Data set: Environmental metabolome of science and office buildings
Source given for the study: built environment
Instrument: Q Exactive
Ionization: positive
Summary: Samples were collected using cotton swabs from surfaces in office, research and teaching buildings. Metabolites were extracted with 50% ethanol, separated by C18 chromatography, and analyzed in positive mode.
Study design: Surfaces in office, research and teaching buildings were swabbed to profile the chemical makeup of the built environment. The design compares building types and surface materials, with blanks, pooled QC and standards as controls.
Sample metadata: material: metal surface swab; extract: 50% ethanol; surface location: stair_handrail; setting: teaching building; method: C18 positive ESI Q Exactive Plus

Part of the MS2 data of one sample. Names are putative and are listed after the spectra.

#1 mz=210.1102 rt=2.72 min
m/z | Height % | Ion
71.0492 | 12.1 | C4H7O+
81.0698 | 5.1 | C6H9+
83.0855 | 3.8 | C6H11+
85.0647 | 4.3 | C5H9O+
93.0698 | 8.0 | C7H9+
95.0491 | 6.2 | C6H7O+
95.0854 | 7.1 | C7H11+
99.0440 | 26.5 | C5H7O2+
105.0334 | 4.2 | C7H5O+
105.0699 | 6.0 | C8H9+
107.0855 | 9.2 | C8H11+
109.0648 | 12.6 | C7H9O+
109.1011 | 4.3 | C8H13+
119.0854 | 7.6 | C9H11+ loss of H6NNaO3
121.1011 | 4.8 | C9H13+ loss of H4NNaO3
123.0804 | 11.7 | C8H11O+ loss of CH6NNaO2
125.0596 | 5.7 | C7H9O2+ loss of C2H8NNaO
131.0855 | 6.1 | 
133.1011 | 14.3 | 
135.0803 | 8.9 | C9H11O+ loss of H6NNaO2
149.0598 | 11.1 | 
149.0959 | 12.2 | 
151.0753 | 9.8 | C9H11O2+ loss of H6NNaO
151.1117 | 14.2 | 
153.0908 | 14.9 | C9H13O2+ loss of H4NNaO
165.0908 | 5.7 | 
165.1272 | 3.7 | 
167.0704 | 8.9 | 
169.0497 | 3.7 | 
175.1117 | 4.2 | 
177.0547 | 3.8 | 
191.1064 | 3.9 | 
191.1429 | 3.8 | 
193.0849 | 4.9 | 
193.1222 | 9.4 | 
210.1099 | 100.0 | C9H17NNaO3+ precursor
#2 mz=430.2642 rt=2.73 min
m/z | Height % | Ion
87.0440 | 29.4 | C4H7O2+
89.0596 | 67.7 | C4H9O2+
103.0389 | 100.0 | C4H7O3+
107.0702 | 4.2 | C4H11O3+
131.0702 | 15.3 | C6H11O3+
133.0858 | 61.4 | C6H13O3+
147.0650 | 16.9 | C6H11O4+
163.0962 | 6.6 | C7H15O4+
175.0964 | 8.9 | C8H15O4+
177.1120 | 26.2 | C8H17O4+
184.0732 | 8.7 | 
191.0913 | 12.8 | C8H15O5+
207.1224 | 6.0 | C9H19O5+
221.1385 | 4.1 | C10H21O5+
235.1174 | 11.3 | C10H19O6+
269.1859 | 5.4 | 
339.2008 | 6.7 | C15H31O8+ loss of C3H9NO2
367.1960 | 5.5 | C16H31O9+ loss of C2H9NO
385.2065 | 67.6 | C16H33O10+ loss of C2H7N
386.2102 | 9.1 | 
430.2640 | 34.0 | C18H40NO10+ precursor
#3 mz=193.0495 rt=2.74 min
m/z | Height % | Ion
105.0698 | 4.8 | C8H9+ loss of C2O4
133.0648 | 5.6 | 
133.1011 | 10.7 | 
135.0803 | 6.1 | 
147.0440 | 7.4 | C9H7O2+ loss of CH2O2
149.0232 | 100.0 | C8H5O3+ loss of C2H4O
150.0265 | 4.3 | 
161.0596 | 8.0 | 
174.0548 | 30.4 | 
175.0582 | 6.4 | 
193.0495 | 26.7 | C10H9O4+ precursor
#4 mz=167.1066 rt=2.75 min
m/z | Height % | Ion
55.0181 | 15.9 | C3H3O+
67.0543 | 8.9 | C5H7+
68.0495 | 11.7 | 
69.0336 | 9.6 | C4H5O+ loss of C6H10O
71.0491 | 13.5 | C4H7O+ loss of C6H8O
79.0542 | 26.4 | C6H7+ loss of C4H8O2
81.0698 | 25.7 | C6H9+ loss of C4H6O2
83.0491 | 7.5 | C5H7O+ loss of C5H8O
84.9596 | 97.4 | 
85.0647 | 13.0 | C5H9O+ loss of C5H6O
91.0541 | 11.7 | C7H7+ loss of C3H8O2
93.0698 | 34.8 | C7H9+ loss of C3H6O2
95.0491 | 14.3 | C6H7O+ loss of C4H8O
95.0854 | 18.7 | C7H11+ loss of C3H4O2
97.0647 | 12.8 | C6H9O+ loss of C4H6O
99.0440 | 9.2 | C5H7O2+ loss of C5H8
102.9702 | 27.9 | 
105.0334 | 8.8 | C7H5O+ loss of C3H10O
105.0698 | 9.5 | C8H9+ loss of C2H6O2
107.0491 | 13.6 | C7H7O+ loss of C3H8O
107.0854 | 100.0 | C8H11+ loss of C2H4O2
109.0647 | 80.5 | C7H9O+ loss of C3H6O
120.9807 | 18.2 | 
121.0647 | 21.7 | C8H9O+ loss of C2H6O
121.1011 | 61.2 | C9H13+ loss of CH2O2
123.0804 | 16.1 | C8H11O+ loss of C2H4O
125.0597 | 19.0 | C7H9O2+ loss of C3H6
125.0960 | 40.8 | C8H13O+ loss of C2H2O
131.0854 | 22.7 | C10H11+ loss of 2 H2O
139.0754 | 7.7 | C8H11O2+ loss of C2H4
139.1118 | 10.6 | C9H15O+ loss of CO
143.9966 | 12.0 | 
149.0232 | 14.9 | 
149.0596 | 46.9 | 
149.0959 | 51.9 | C10H13O+ loss of H2O
167.1061 | 67.6 | C10H15O2+ precursor
#5 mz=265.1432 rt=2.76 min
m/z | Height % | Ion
93.0698 | 4.1 | C7H9+
95.0490 | 7.8 | C6H7O+
105.0698 | 8.3 | C8H9+
109.0647 | 3.2 | C7H9O+
111.0439 | 29.5 | C6H7O2+
119.0854 | 8.3 | C9H11+
121.0647 | 4.0 | C8H9O+
131.0854 | 5.2 | C10H11+
133.0647 | 6.6 | C9H9O+
135.0802 | 2.7 | C9H11O+
145.0647 | 2.6 | C10H9O+
145.1010 | 9.0 | C11H13+
147.0803 | 12.7 | C10H11O+
155.1064 | 6.5 | C9H15O2+
157.1009 | 2.6 | C12H13+
158.0723 | 2.8 | 
159.0803 | 12.0 | C11H11O+
159.1166 | 11.8 | C12H15+
161.0958 | 4.2 | C11H13O+
172.0880 | 2.9 | 
173.0961 | 2.6 | C12H13O+ loss of C3H8O3
173.1323 | 3.5 | C13H17+ loss of C2H4O4
175.0752 | 22.8 | C11H11O2+ loss of C4H10O2
183.1166 | 3.5 | C14H15+ loss of CH6O4
187.1116 | 12.6 | C13H15O+ loss of C2H6O3
189.0908 | 9.2 | C12H13O2+ loss of C3H8O2
193.0858 | 42.0 | C11H13O3+ loss of C4H8O
194.0891 | 3.0 | 
199.1114 | 2.5 | C14H15O+ loss of CH6O3
201.1273 | 5.5 | C14H17O+ loss of CH2O2 + H2O
205.1221 | 3.1 | C13H17O2+ loss of C2H4O2
211.1115 | 6.5 | C15H15O+ loss of 3 H2O
217.1222 | 2.7 | C14H17O2+ loss of CH4O2
229.1220 | 6.9 | C15H17O2+ loss of 2 H2O
247.1324 | 10.7 | C15H19O3+ loss of H2O
265.1429 | 100.0 | C15H21O4+ precursor
#6 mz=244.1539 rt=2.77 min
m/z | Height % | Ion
55.0545 | 6.6 | C4H7+
67.0543 | 8.8 | C5H7+
71.0491 | 6.6 | C4H7O+
79.0542 | 6.9 | C6H7+
81.0698 | 8.3 | C6H9+
83.0854 | 9.9 | C6H11+
93.0698 | 8.0 | C7H9+
95.0491 | 9.3 | C6H7O+
95.0854 | 6.3 | C7H11+
97.1011 | 24.8 | C7H13+
99.0440 | 9.9 | C5H7O2+
101.0596 | 7.8 | C5H9O2+
107.0854 | 29.1 | C8H11+
109.0647 | 10.4 | C7H9O+
109.1011 | 10.8 | C8H13+
111.0804 | 5.8 | C7H11O+
119.0854 | 8.1 | C9H11+
123.0803 | 7.3 | C8H11O+
124.1120 | 8.8 | C8H14N+
125.0960 | 47.2 | C8H13O+
135.0803 | 20.1 | C9H11O+
137.0960 | 6.4 | C9H13O+
142.1226 | 11.5 | C8H16NO+
143.1066 | 8.3 | C8H15O2+
149.0960 | 12.2 | C10H13O+ loss of C2H9NO3
153.0908 | 19.6 | C9H13O2+ loss of C3H9NO2
161.0959 | 9.9 | C11H13O+ loss of CH9NO3
167.1066 | 11.3 | C10H15O2+ loss of C2H7NO2
170.1174 | 100.0 | C9H16NO2+ loss of C3H6O2
171.1012 | 6.0 | C9H15O3+ loss of C3H7NO
189.0910 | 10.2 | 
189.1117 | 31.7 | C9H17O4+ loss of C3H5N
207.1016 | 7.5 | 
207.1378 | 18.3 | 
225.1475 | 5.9 | 
244.1537 | 26.6 | C12H22NO4+ precursor
#7 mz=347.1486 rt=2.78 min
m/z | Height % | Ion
85.0284 | 12.1 | C4H5O2+
107.0491 | 71.1 | C7H7O+
121.0648 | 15.0 | C8H9O+
123.0439 | 14.7 | C7H7O2+
129.0698 | 13.0 | C10H9+
137.0596 | 23.3 | C8H9O2+
137.0960 | 8.7 | C9H13O+
139.0390 | 9.1 | C7H7O3+
147.0439 | 34.4 | C9H7O2+
147.0804 | 14.1 | C10H11O+
149.0597 | 30.4 | C9H9O2+
149.0960 | 23.7 | C10H13O+
153.0545 | 18.0 | C8H9O3+
154.1225 | 12.0 | 
157.0648 | 14.2 | C11H9O+
161.0593 | 8.6 | C10H9O2+
163.0752 | 11.3 | C10H11O2+
167.0701 | 78.1 | C9H11O3+
172.1329 | 8.5 | 
175.0752 | 100.0 | C11H11O2+
179.0700 | 9.6 | C10H11O3+
180.0778 | 13.1 | C10H12O3+•
181.0507 | 11.8 | 
181.0857 | 88.3 | C10H13O3+
193.0858 | 18.3 | C11H13O3+
211.0752 | 46.1 | C14H11O2+
225.0909 | 10.8 | C15H13O2+
228.1592 | 9.0 | 
251.1066 | 11.1 | C17H15O2+ loss of C2H8O4
253.0860 | 13.2 | C16H13O3+ loss of C3H10O3
269.0827 | 12.8 | 
269.1176 | 9.6 | C17H17O3+ loss of C2H6O3
271.0963 | 14.2 | C16H15O4+ loss of C3H8O2
300.1920 | 10.7 | 
301.1065 | 30.0 | C17H17O5+ loss of C2H6O
329.1375 | 15.3 | C19H21O5+ loss of H2O
#8 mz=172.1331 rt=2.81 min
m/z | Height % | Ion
56.0497 | 24.5 | C3H6N+
67.0543 | 10.2 | C5H7+
69.0699 | 11.6 | C5H9+
91.0541 | 4.0 | C7H7+ loss of C2H11NO2
95.0854 | 7.5 | C7H11+ loss of C2H7NO2
109.1011 | 34.3 | C8H13+ loss of CH5NO2
111.1167 | 4.5 | C8H15+ loss of CH3NO2
119.0854 | 7.3 | C9H11+ loss of 2 H2O + NH3
136.1120 | 5.0 | C9H14N+ loss of 2 H2O
137.0960 | 10.1 | C9H13O+ loss of H2O + NH3
150.0141 | 5.3 | 
154.1224 | 100.0 | C9H16NO+ loss of H2O
155.1260 | 7.3 | 
172.1330 | 41.2 | C9H18NO2+ precursor
#9 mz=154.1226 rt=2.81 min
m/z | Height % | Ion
53.0389 | 2.1 | C4H5+
55.0545 | 3.1 | C4H7+ loss of C5H9NO
56.0498 | 45.2 | C3H6N+ loss of C6H10O
67.0543 | 15.6 | C5H7+ loss of C4H9NO
69.0699 | 9.7 | C5H9+ loss of C4H7NO
71.0492 | 2.1 | C4H7O+ loss of C5H9N
72.9371 | 7.1 | 
79.0542 | 2.1 | C6H7+ loss of C3H9NO
81.0698 | 4.3 | C6H9+ loss of C3H7NO
83.0854 | 3.4 | C6H11+ loss of C3H5NO
90.9476 | 2.6 | 
91.0542 | 8.2 | C7H7+ loss of C2H9NO
93.0698 | 8.8 | C7H9+ loss of C2H7NO
95.0491 | 39.6 | C6H7O+ loss of C3H9N
95.0854 | 7.9 | C7H11+ loss of C2H5NO
97.0647 | 2.1 | C6H9O+ loss of C3H7N
107.0855 | 2.4 | C8H11+ loss of CH5NO
109.0647 | 3.0 | C7H9O+ loss of C2H7N
109.1011 | 22.9 | C8H13+ loss of CH3NO
110.0964 | 2.0 | C7H12N+ loss of C2H4O
111.0442 | 2.0 | 
111.0803 | 5.2 | C7H11O+ loss of C2H5N
111.1168 | 1.8 | C8H15+ loss of HNCO
113.9636 | 19.8 | 
119.0854 | 8.0 | C9H11+ loss of H2O + NH3
123.0439 | 40.1 | 
125.0959 | 2.3 | C8H13O+ loss of CH3N
126.0630 | 2.2 | 
126.1276 | 1.9 | C8H16N+ loss of CO
131.9742 | 11.4 | 
136.1119 | 5.3 | C9H14N+ loss of H2O
137.0960 | 9.4 | C9H13O+ loss of NH3
154.1225 | 100.0 | C9H16NO+ precursor
#10 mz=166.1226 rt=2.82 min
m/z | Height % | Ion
55.0181 | 1.9 | C3H3O+
67.0543 | 1.4 | C5H7+ loss of C5H9NO
71.0491 | 1.6 | C4H7O+ loss of C6H9N
79.0542 | 4.4 | C6H7+ loss of C4H9NO
81.0699 | 4.2 | C6H9+ loss of C4H7NO
84.9596 | 11.0 | 
85.0647 | 3.1 | C5H9O+ loss of C5H7N
91.0541 | 2.0 | C7H7+ loss of C3H9NO
93.0698 | 5.4 | C7H9+ loss of C3H7NO
95.0491 | 2.1 | C6H7O+ loss of C4H9N
95.0854 | 3.1 | C7H11+ loss of C3H5NO
97.0647 | 2.2 | C6H9O+ loss of C4H7N
102.9702 | 3.1 | 
105.0335 | 1.2 | 
105.0698 | 2.5 | C8H9+ loss of C2H7NO
107.0491 | 1.9 | C7H7O+ loss of C3H9N
107.0855 | 19.2 | C8H11+ loss of C2H5NO
109.0532 | 1.4 | 
109.0647 | 10.3 | C7H9O+ loss of C3H7N
120.0443 | 4.6 | 
120.0808 | 5.8 | C8H10N+ loss of C2H6O
120.9807 | 1.7 | 
121.0647 | 2.8 | C8H9O+ loss of C2H7N
121.1011 | 11.5 | C9H13+ loss of CH3NO
123.0803 | 3.0 | C8H11O+ loss of C2H5N
123.1168 | 1.3 | C9H15+ loss of HNCO
125.0597 | 2.3 | 
125.0960 | 6.2 | C8H13O+ loss of C2H3N
131.0854 | 4.0 | C10H11+ loss of H2O + NH3
139.1118 | 1.9 | C9H15O+ loss of HCN
143.9967 | 1.5 | 
148.0389 | 2.5 | 
149.0232 | 1.4 | 
149.0597 | 4.4 | 
149.0960 | 13.2 | C10H13O+ loss of NH3
166.1225 | 100.0 | C10H16NO+ precursor
#11 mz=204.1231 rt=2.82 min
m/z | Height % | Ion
60.0446 | 4.1 | C2H6NO+
86.0963 | 89.2 | C5H12N+
102.0549 | 4.4 | C4H8NO2+
132.1019 | 10.1 | C6H14NO2+ loss of C3H4O2
139.9821 | 12.4 | 
143.1064 | 4.3 | C8H15O2+ loss of CH3NO2
145.1010 | 6.1 | 
151.0686 | 4.4 | 
158.1174 | 100.0 | C8H16NO2+ loss of CH2O2
159.1196 | 6.5 | 
163.1115 | 4.4 | 
#12 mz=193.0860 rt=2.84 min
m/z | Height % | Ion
91.0542 | 4.0 | C7H7+
105.0699 | 38.4 | C8H9+ loss of C3H4O3
107.0855 | 9.4 | C8H11+ loss of C3H2O3
119.0491 | 5.1 | C8H7O+ loss of C3H6O2
119.0855 | 8.8 | C9H11+ loss of C2H2O3
133.0648 | 46.9 | C9H9O+ loss of C2H4O2
133.1011 | 11.6 | 
135.0804 | 7.2 | C9H11O+ loss of C2H2O2
147.0804 | 6.8 | C10H11O+ loss of CH2O2
147.1167 | 26.9 | 
149.0232 | 12.1 | C8H5O3+ loss of C3H8
157.1011 | 8.2 | 
161.0596 | 100.0 | C10H9O2+ loss of CH4O
162.0630 | 6.7 | 
174.0550 | 4.6 | 
175.1116 | 14.8 | 
193.0858 | 22.9 | C11H13O3+ precursor
#13 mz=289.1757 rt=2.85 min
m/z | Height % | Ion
56.0498 | 9.3 | C3H6N+
67.0543 | 4.3 | C5H7+
69.0699 | 4.6 | C5H9+
109.1012 | 16.4 | C8H13+
119.0855 | 4.2 | C9H11+
127.0753 | 4.3 | C7H11O2+
137.0961 | 12.5 | C9H13O+
154.1225 | 100.0 | C9H16NO+
155.1259 | 4.2 | 
172.1330 | 9.4 | C9H18NO2+
197.1285 | 4.6 | C10H17N2O2+ loss of C3H8O3
211.1327 | 4.4 | C12H19O3+ loss of CH6N2O2
228.1594 | 17.2 | C12H22NO3+ loss of CH3NO2
229.1430 | 8.7 | C12H21O4+ loss of CH4N2O
246.1698 | 45.8 | C12H24NO4+ loss of HNCO
271.1652 | 14.4 | C13H23N2O4+ loss of H2O
#14 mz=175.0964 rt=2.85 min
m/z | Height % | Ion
55.0545 | 12.9 | C4H7+
69.0699 | 13.9 | C5H9+
83.0854 | 100.0 | C6H11+ loss of C2H4O4
111.0804 | 51.4 | C7H11O+ loss of CH2O2 + H2O
129.0909 | 13.8 | C7H13O2+ loss of CH2O2
139.0752 | 7.2 | C8H11O2+ loss of 2 H2O
157.0858 | 20.1 | C8H13O3+ loss of H2O
175.0965 | 49.9 | C8H15O4+ precursor
#15 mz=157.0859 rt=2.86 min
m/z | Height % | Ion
55.0182 | 8.2 | C3H3O+
55.0545 | 47.0 | C4H7+
69.0699 | 33.5 | C5H9+ loss of C3H4O3
83.0855 | 100.0 | C6H11+ loss of C2H2O3
84.0888 | 4.6 | 
87.0804 | 4.3 | C5H11O+ loss of C3H2O2
93.0699 | 11.2 | C7H9+ loss of CH2O2 + H2O
95.0855 | 4.8 | C7H11+ loss of CH2O3
97.0648 | 13.2 | C6H9O+ loss of C2H4O2
111.0804 | 19.7 | C7H11O+ loss of CH2O2
139.0753 | 13.0 | C8H11O2+ loss of H2O
157.0857 | 12.5 | C8H13O3+ precursor
#16 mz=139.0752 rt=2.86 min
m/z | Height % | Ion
55.0182 | 23.2 | C3H3O+ loss of C5H8O
55.0545 | 33.8 | C4H7+ loss of C4H4O2
56.9650 | 8.4 | 
57.0338 | 6.2 | C3H5O+ loss of C5H6O
67.0543 | 17.2 | C5H7+ loss of C3H4O2
68.9972 | 4.1 | C3HO2+ loss of C5H10
69.0336 | 8.2 | C4H5O+ loss of C4H6O
69.0699 | 13.4 | C5H9+ loss of C3H2O2
74.0964 | 18.2 | 
79.0542 | 23.1 | C6H7+ loss of C2H4O2
81.0335 | 3.9 | C5H5O+ loss of C3H6O
81.0698 | 11.5 | C6H9+ loss of C2H2O2
83.0491 | 19.6 | C5H7O+ loss of C3H4O
83.0855 | 25.1 | C6H11+ loss of C2O2
91.0542 | 12.2 | C7H7+ loss of CH4O2
93.0698 | 73.8 | C7H9+ loss of CH2O2
94.0649 | 5.0 | 
94.0732 | 4.6 | 
95.0492 | 23.2 | C6H7O+ loss of C2H4O
95.0854 | 21.4 | C7H11+ loss of CO2
97.0283 | 4.4 | C5H5O2+ loss of C3H6
97.0648 | 77.3 | C6H9O+ loss of C2H2O
98.0681 | 3.9 | 
103.0542 | 4.3 | C8H7+ loss of 2 H2O
109.0648 | 3.5 | C7H9O+ loss of CH2O
111.0440 | 18.7 | C6H7O2+ loss of C2H4
111.0804 | 55.8 | C7H11O+ loss of CO
112.0757 | 3.9 | 
116.9659 | 24.8 | 
120.0443 | 7.0 | 
121.0288 | 4.0 | 
121.0396 | 29.6 | 
121.0647 | 27.1 | C8H9O+ loss of H2O
121.1011 | 20.6 | 
125.0232 | 20.8 | 
139.0753 | 100.0 | C8H11O2+ precursor
#17 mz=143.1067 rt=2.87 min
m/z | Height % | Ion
55.0181 | 5.8 | C3H3O+ loss of C5H12O
55.0546 | 41.3 | C4H7+ loss of C4H8O2
57.0701 | 9.6 | C4H9+ loss of C4H6O2
59.0494 | 4.1 | C3H7O+ loss of C5H8O
60.0446 | 9.5 | 
67.0544 | 6.9 | C5H7+ loss of C3H8O2
69.0336 | 15.3 | C4H5O+ loss of C4H10O
69.0699 | 13.2 | C5H9+ loss of C3H6O2
70.0652 | 4.1 | 
71.0492 | 100.0 | C4H7O+ loss of C4H8O
73.0648 | 14.3 | C4H9O+ loss of C4H6O
79.0542 | 9.3 | C6H7+ loss of C2H8O2
81.0699 | 14.8 | C6H9+ loss of C2H6O2
83.0491 | 24.8 | C5H7O+ loss of C3H8O
83.0855 | 39.0 | C6H11+ loss of C2H4O2
84.0443 | 7.2 | 
85.0284 | 8.8 | C4H5O2+ loss of C4H10
85.0648 | 55.3 | C5H9O+ loss of C3H6O
97.0283 | 5.9 | 
97.0648 | 21.0 | C6H9O+ loss of C2H6O
97.1012 | 69.0 | C7H13+ loss of CH2O2
98.0600 | 21.7 | 
107.0855 | 60.4 | C8H11+ loss of 2 H2O
120.0236 | 25.8 | 
125.0233 | 34.0 | 
125.0598 | 7.5 | 
125.0960 | 66.6 | C8H13O+ loss of H2O
126.0549 | 4.8 | 
126.0993 | 4.6 | 
143.1066 | 34.6 | C8H15O2+ precursor
#18 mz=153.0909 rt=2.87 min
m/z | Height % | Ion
55.0545 | 5.4 | C4H7+ loss of C5H6O2
56.0498 | 27.9 | 
65.0387 | 11.4 | C5H5+ loss of C4H8O2
67.0543 | 11.9 | C5H7+ loss of C4H6O2
69.0335 | 5.4 | C4H5O+ loss of C5H8O
69.0699 | 9.1 | C5H9+ loss of C4H4O2
79.0542 | 10.4 | C6H7+ loss of C3H6O2
81.0698 | 8.7 | C6H9+ loss of C3H4O2
83.0491 | 4.1 | C5H7O+ loss of C4H6O
91.0542 | 8.8 | C7H7+ loss of C2H6O2
93.0334 | 14.4 | C6H5O+ loss of C3H8O
93.0698 | 32.5 | C7H9+ loss of C2H4O2
94.0731 | 4.3 | 
95.0491 | 61.6 | C6H7O+ loss of C3H6O
95.0854 | 9.0 | C7H11+ loss of C2H2O2
97.0647 | 5.5 | C6H9O+ loss of C3H4O
107.0490 | 4.4 | C7H7O+ loss of C2H6O
107.0855 | 24.5 | C8H11+ loss of CH2O2
109.0647 | 14.3 | C7H9O+ loss of C2H4O
109.1011 | 18.5 | C8H13+ loss of CO2
110.0362 | 8.1 | 
111.0440 | 100.0 | C6H7O2+ loss of C3H6
111.0803 | 64.0 | C7H11O+ loss of C2H2O
112.0470 | 4.4 | 
119.0854 | 5.2 | 
125.0596 | 96.3 | C7H9O2+ loss of C2H4
125.0959 | 14.0 | C8H13O+ loss of CO
126.0629 | 5.8 | 
135.0444 | 4.5 | 
135.0804 | 22.3 | C9H11O+ loss of H2O
135.1166 | 5.4 | 
137.0962 | 4.9 | 
139.0388 | 4.8 | 
153.0908 | 76.6 | C9H13O2+ precursor

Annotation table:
1 (210.1102): Ion formula C9H17NNaO3+; adduct and structure open. Another ion of the same compound would help confirm this. (p = 0.94)
2 (430.2642): C18H40NO10+; most likely C18H36O10 as [M+NH4]+. No structure assigned.
Possible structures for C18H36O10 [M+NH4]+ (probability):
- CCOC(=O)COCCOCCOCCOCCOCCOCCOCCO: 0.35
- COC(=O)CCOCCOCCOCCOCCOCCOCCOCCO: 0.13
- something else: 0.52
3 (193.0495): Ion formula C10H9O4+; adduct and structure open. Possibly formed in the source.
4 (167.1066): Ion formula C10H15O2+; adduct and structure open.
5 (265.1432): Ion formula C15H21O4+; adduct and structure open. (p = 1.00)
6 (244.1539): Ion formula C12H22NO4+; adduct and structure open.
7 (347.1486): Ion formula C19H23O6+; adduct and structure open. (p = 1.00)
8 (172.1331): Ion formula C9H18NO2+; adduct and structure open. (p = 1.00)
9 (154.1226): Ion formula C9H16NO+; adduct and structure open. (p = 1.00)
10 (166.1226): Ion formula C10H16NO+; adduct and structure open. (p = 0.93)
11 (204.1231): Ion formula C9H18NO4+; adduct and structure open. Class: Carboxylic acids and derivatives.
12 (193.0860): Ion formula C11H13O3+; adduct and structure open. (p = 1.00)
13 (289.1757): C13H25N2O5+; most likely C13H24N2O5 as [M+H]+. No structure assigned.
14 (175.0964): Ion formula C8H15O4+; adduct and structure open. Possibly formed in the source.
15 (157.0859): Ion formula C8H13O3+; adduct and structure open. Possibly formed in the source. (p = 1.00)
16 (139.0752): Ion formula C8H11O2+; adduct and structure open. (p = 1.00)
17 (143.1067): C8H15O2+; most likely C8H14O2 as [M+H]+. No structure assigned.
18 (153.0909): Ion formula C9H13O2+; adduct and structure open.
